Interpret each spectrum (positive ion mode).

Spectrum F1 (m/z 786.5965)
Big peaks, 25-100%:
184.0722 [C5H15NO4P+] / 760.5800 [C42H83NO8P+ (C2H2 lost)] / 778.6822 / 786.5971 [C44H85NO8P+ (precursor)]
Mid-size peaks, 5-25%:
743.6178 / 778.7587
Small peaks, 0-5%:
279.0944 / 479.4091 [C30H55O4+] / 481.4231 [C30H57O4+] / 491.3359 / 505.4195 / 507.4326 / 519.4390 [C33H59O4+] / 522.5247 [C34H68NO2+] / 561.4825 / 575.5020 / 577.5161 [C37H69O4+] / 761.6277
Assignment: phosphatidylcholine; PC 36:2; C44H84NO8P; [M+H]+. Only the total of carbons and double bonds is known. tR 9.8 min.

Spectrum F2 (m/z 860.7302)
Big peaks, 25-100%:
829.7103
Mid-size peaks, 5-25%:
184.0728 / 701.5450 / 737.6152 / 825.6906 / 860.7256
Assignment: Not annotated. tR 8.8 min.

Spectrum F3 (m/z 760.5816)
Big peaks, 25-100%:
184.0719 [C5H15NO4P+] / 738.6573 / 760.5804 [C42H83NO8P+ (precursor)]
Mid-size peaks, 5-25%:
439.3763 [C27H51O4+] / 465.3903 [C29H53O4+] / 493.4217 [C31H57O4+] / 521.4532 [C33H61O4+] / 523.4689 [C33H63O4+] / 579.5328 [C37H71O4+]
Small peaks, 0-5%:
185.0770 / 219.0561 / 237.1029 / 279.0922 / 467.4084 [C29H55O4+] / 495.4373 [C31H59O4+] / 549.4822 / 577.5127 / 577.5325 / 694.5355 [C37H77NO8P+ (C5H6 lost)] / 694.6164 / 694.7120 / 738.7416
Assignment: [M+H]+ of PC 34:1, C42H82NO8P (rule-based lipid annotation). Sum composition; the individual chains are not resolved. tR 9.6 min.

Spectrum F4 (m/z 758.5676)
Big peaks, 25-100%:
184.0730 [C5H15NO4P+] / 469.3643 [C24H54O6P+] / 675.5439 / 677.5546 / 754.5349 / 758.5618 [C42H81NO8P+ (precursor)]
Small peaks, 0-5%:
675.4221
Assignment: Fragments are those of a phosphatidylcholine. Mass fits PC 34:2, C42H80NO8P, as [M+H]+. tR 5.5 min.

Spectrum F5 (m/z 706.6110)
Big peaks, 25-100%:
369.3510 [C27H45+] / 640.6266
Mid-size peaks, 5-25%:
303.2305 [C20H31O2+] / 360.3513 / 671.5728 [C47H75O2+ (H2O + NH3 lost)] / 675.6588 / 706.6096 [C47H80NO3+ (precursor)]
Small peaks, 0-5%:
367.3347 [C27H43+] / 684.6127
Assignment: Lipid CE 20:4;O (C47H76O3, [M+NH4]+); chains and positions are not fixed. tR 9.2 min.

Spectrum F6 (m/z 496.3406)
Big peaks, 25-100%:
184.0732 [C5H15NO4P+] / 496.3387 [C24H51NO7P+ (precursor)]
Mid-size peaks, 5-25%:
104.1081 [C5H14NO+] / 478.3297 [C24H49NO6P+ (H2O lost)]
Small peaks, 0-5%:
86.0977 / 125.0000 [C2H6O4P+] / 258.1094 / 283.1762 / 313.2735 [C19H37O3+] / 468.3898 / 473.3441 / 494.7542
Assignment: lysophosphatidylcholine; LPC 16:0; C24H50NO7P; [M+H]+. tR 1.7 min.

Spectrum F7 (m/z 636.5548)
Big peaks, 25-100%:
337.2735 [C21H37O3+] / 339.2892 [C21H39O3+] / 601.5184 [C39H69O4+ (H2O + NH3 lost)] / 636.5554 [C39H74NO5+ (precursor)]
Mid-size peaks, 5-25%:
619.5284 [C39H71O5+ (NH3 lost)]
Assignment: Lipid: DG 18:1_18:2 (C39H70O5, [M+NH4]+). tR 7.7 min.

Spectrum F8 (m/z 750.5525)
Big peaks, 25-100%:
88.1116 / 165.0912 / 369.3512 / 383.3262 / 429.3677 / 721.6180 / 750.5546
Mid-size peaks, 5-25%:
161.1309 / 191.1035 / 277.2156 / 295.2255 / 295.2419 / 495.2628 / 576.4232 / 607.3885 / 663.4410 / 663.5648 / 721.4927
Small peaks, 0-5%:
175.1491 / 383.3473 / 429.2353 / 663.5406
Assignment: Unknown. tR 9.9 min.

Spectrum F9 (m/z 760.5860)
Big peaks, 25-100%:
184.0729 [C5H15NO4P+] / 760.5784 [C42H83NO8P+ (precursor)]
Mid-size peaks, 5-25%:
758.1495
Small peaks, 0-5%:
86.0976 / 124.9999 [C2H6O4P+] / 184.8506 / 184.8626 / 184.9590 / 185.0659 / 185.1669 / 186.8982 / 496.3381 [C24H51NO7P+] / 504.3427
Assignment: PC 34:1, C42H82NO8P, [M+H]+; phosphatidylcholine by its class-specific fragments. tR 6.9 min.

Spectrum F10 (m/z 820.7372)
Big peaks, 25-100%:
521.4524 [C33H61O4+] / 523.4670 / 547.4672 [C35H63O4+] / 549.4839 [C35H65O4+] / 575.4984 [C37H67O4+] / 820.7302 [C51H98NO6+ (precursor)]
Mid-size peaks, 5-25%:
577.5152 [C37H69O4+] / 603.5312 [C39H71O4+] / 803.7073 [C51H95O6+ (NH3 lost)]
Small peaks, 0-5%:
263.2359 [C18H31O+] / 818.1039
Assignment: Lipid: TG 48:2 (C51H94O6, [M+NH4]+). tR 10.2 min.

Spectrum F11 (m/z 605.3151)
Big peaks, 25-100%:
279.1148 / 605.3128 [C33H51O6P2+ (precursor)]
Mid-size peaks, 5-25%:
223.0522 [C11H12O3P+] / 271.2060 [C19H27O+] / 335.1775 [C19H28O3P+] / 549.2520
Small peaks, 0-5%:
147.1168 / 159.0804 [C11H11O+] / 213.1630 [C16H21+] / 215.1429 [C15H19O+] / 241.0625 / 243.1743 [C17H23O+] / 297.1252 / 343.0859 / 353.1873 / 361.0960 / 399.1478 / 417.1581 / 437.1272 / 493.1900 / 508.5799 / 603.3767
Assignment: Level 3: C33H50O6P2 | [M+H]+ | Bis (2,4-di-tert-butylphenyl) pentaerythritol diphosphite or isomer | CC(C)(C)c1ccc(OP2OCC3(CO2)COP(Oc2ccc(C(C)(C)C)cc2C(C)(C)C)OC3)c(C(C)(C)C)c1. tR 7.4 min.

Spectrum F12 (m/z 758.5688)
Big peaks, 25-100%:
184.0723 [C5H15NO4P+] / 758.5610 [C42H81NO8P+ (precursor)]
Mid-size peaks, 5-25%:
496.3379 [C24H51NO7P+] / 756.1389
Small peaks, 0-5%:
86.0974 [C5H12N+] / 124.9996 [C2H6O4P+] / 184.8572 / 184.9581 / 185.0632 / 185.1662 / 478.3273 / 502.3267 [C26H49NO6P+] / 575.4994 [C37H67O4+] / 720.5582
Assignment: Lipid: PC 34:2 (C42H80NO8P, [M+H]+). tR 6.4 min.

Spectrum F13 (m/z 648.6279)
Big peaks, 25-100%:
264.2683 [C18H34N+] / 630.6171 [C42H80NO2+ (H2O lost)] / 644.5933 / 648.6271 [C42H82NO3+ (precursor)]
Mid-size peaks, 5-25%:
282.2789 [C18H36NO+] / 604.6004 [C40H78NO2+ (C2H4O lost)] / 605.5475 / 612.6059 [C42H78NO+ (2 H2O lost)]
Small peaks, 0-5%:
252.2672
Assignment: [M+H]+ of Cer 18:1;O2/24:1, C42H81NO3 (rule-based lipid annotation). tR 8.5 min.

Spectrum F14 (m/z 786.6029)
Big peaks, 25-100%:
184.0728 [C5H15NO4P+] / 786.5950 [C44H85NO8P+ (precursor)]
Mid-size peaks, 5-25%:
784.0808
Small peaks, 0-5%:
86.0976 / 124.9999 [C2H6O4P+] / 184.8625 / 184.9593 / 185.0651 / 185.1668 / 524.3694 [C26H55NO7P+] / 603.5311 [C39H71O4+]
Assignment: PC 36:2, C44H84NO8P, [M+H]+; phosphatidylcholine by its class-specific fragments. tR 7.0 min.

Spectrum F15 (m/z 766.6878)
Big peaks, 25-100%:
493.4240 [C31H57O4+] / 766.6906 [C47H92NO6+ (precursor)]
Mid-size peaks, 5-25%:
467.4062 [C29H55O4+] / 495.4395 [C31H59O4+] / 521.4550 [C33H61O4+] / 523.4691 [C33H63O4+] / 549.4862 [C35H65O4+] / 551.5025 [C35H67O4+] / 577.5152 [C37H69O4+]
Small peaks, 0-5%:
132.1378 / 465.3918 / 749.6736
Assignment: Lipid: TG 44:1 (C47H88O6, [M+NH4]+). tR 9.9 min.

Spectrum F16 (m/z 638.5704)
Big peaks, 25-100%:
339.2894 [C21H39O3+] / 603.5338 [C39H71O4+ (H2O + NH3 lost)] / 638.5703 [C39H76NO5+ (precursor)]
Mid-size peaks, 5-25%:
337.2731 [C21H37O3+] / 341.3041 [C21H41O3+] / 536.6119
Small peaks, 0-5%:
621.5435 [C39H73O5+ (NH3 lost)]
Assignment: Lipid: DG 18:1_18:1 (C39H72O5, [M+NH4]+). tR 8.1 min.

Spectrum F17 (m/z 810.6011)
Big peaks, 25-100%:
184.0735 [C5H15NO4P+] / 810.5974 [C46H85NO8P+ (precursor)]
Small peaks, 0-5%:
125.0002 [C2H6O4P+] / 184.9607 / 524.3704 / 808.0054 / 808.5812
Assignment: Fragments are those of a phosphatidylcholine. Mass fits PC 38:4, C46H84NO8P, as [M+H]+. tR 7.1 min.

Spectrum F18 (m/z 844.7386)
Big peaks, 25-100%:
547.4670 / 549.4854 [C35H65O4+] / 573.4831 [C37H65O4+] / 599.4978 / 827.7051 [C53H95O6+ (NH3 lost)] / 844.7299 [C53H98NO6+ (precursor)]
Mid-size peaks, 5-25%:
263.2361 [C18H31O+] / 545.4532 [C35H61O4+] / 571.4688 [C37H63O4+] / 575.4994 [C37H67O4+] / 601.5130 / 809.6959 [C53H93O5+ (H2O + NH3 lost)] / 842.0274
Small peaks, 0-5%:
261.2204
Assignment: [M+NH4]+ of TG 50:4, C53H94O6 (rule-based lipid annotation). tR 10.0 min.

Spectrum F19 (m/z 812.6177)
Big peaks, 25-100%:
184.0728 [C5H15NO4P+] / 812.6113 [C46H87NO8P+ (precursor)]
Mid-size peaks, 5-25%:
810.0126
Small peaks, 0-5%:
124.9998 / 184.9602 / 185.0725 / 524.3693 / 796.6141
Assignment: PC 38:3, C46H86NO8P, [M+H]+; phosphatidylcholine by its class-specific fragments. tR 7.4 min.

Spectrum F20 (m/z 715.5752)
Big peaks, 25-100%:
184.0736 [C5H15NO4P+] / 438.5023 [C30H64N+] / 715.5732 [C40H80N2O6P+ (precursor)]
Mid-size peaks, 5-25%:
429.3714 / 489.3941
Small peaks, 0-5%:
177.0909
Assignment: Level 3: SM 35:2;O2 | C40H79N2O6P | [M+H]+. tR 5.8 min.

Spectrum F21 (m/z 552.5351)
Big peaks, 25-100%:
264.2684 [C18H34N+] / 534.5229 [C35H68NO2+ (H2O lost)]
Mid-size peaks, 5-25%:
252.2687 [C17H34N+] / 282.2795 [C18H36NO+] / 516.5133 [C35H66NO+ (2 H2O lost)] / 552.5349 [C35H70NO3+ (precursor)]
Small peaks, 0-5%:
504.5131 [C34H66NO+ (CH4O2 lost)]
Assignment: Cer 18:1;O2/17:0, C35H69NO3, [M+H]+; ceramide by its class-specific fragments. Double-bond positions are not determined. tR 7.1 min.

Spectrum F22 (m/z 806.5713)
Big peaks, 25-100%:
184.0726 [C5H15NO4P+] / 806.5645 [C46H81NO8P+ (precursor)]
Mid-size peaks, 5-25%:
803.9857
Small peaks, 0-5%:
124.9997 [C2H6O4P+] / 184.8632 / 184.9596 / 185.0650 / 185.1665 / 496.3383
Assignment: Level 3: PC 38:6 | C46H80NO8P | [M+H]+. tR 6.3 min.

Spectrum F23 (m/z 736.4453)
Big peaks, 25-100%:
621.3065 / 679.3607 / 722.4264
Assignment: Not annotated. tR 4.8 min.

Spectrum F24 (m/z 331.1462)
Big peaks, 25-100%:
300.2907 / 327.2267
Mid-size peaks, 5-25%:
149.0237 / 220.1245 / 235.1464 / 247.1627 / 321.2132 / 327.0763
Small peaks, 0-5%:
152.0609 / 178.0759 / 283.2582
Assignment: Unassigned. tR 2.4 min.

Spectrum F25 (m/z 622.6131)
Big peaks, 25-100%:
264.2682 [C18H34N+] / 604.6014 [C40H78NO2+ (H2O lost)]
Mid-size peaks, 5-25%:
282.2785 [C18H36NO+] / 413.2651 / 586.5892 [C40H76NO+ (2 H2O lost)] / 622.6110 [C40H80NO3+ (precursor)]
Small peaks, 0-5%:
252.2673
Assignment: Cer 18:1;O2/22:0, C40H79NO3, [M+H]+; ceramide by its class-specific fragments. Double-bond positions are not determined. tR 8.5 min.

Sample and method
Source: Homo sapiens
Material: plasma
Dataset: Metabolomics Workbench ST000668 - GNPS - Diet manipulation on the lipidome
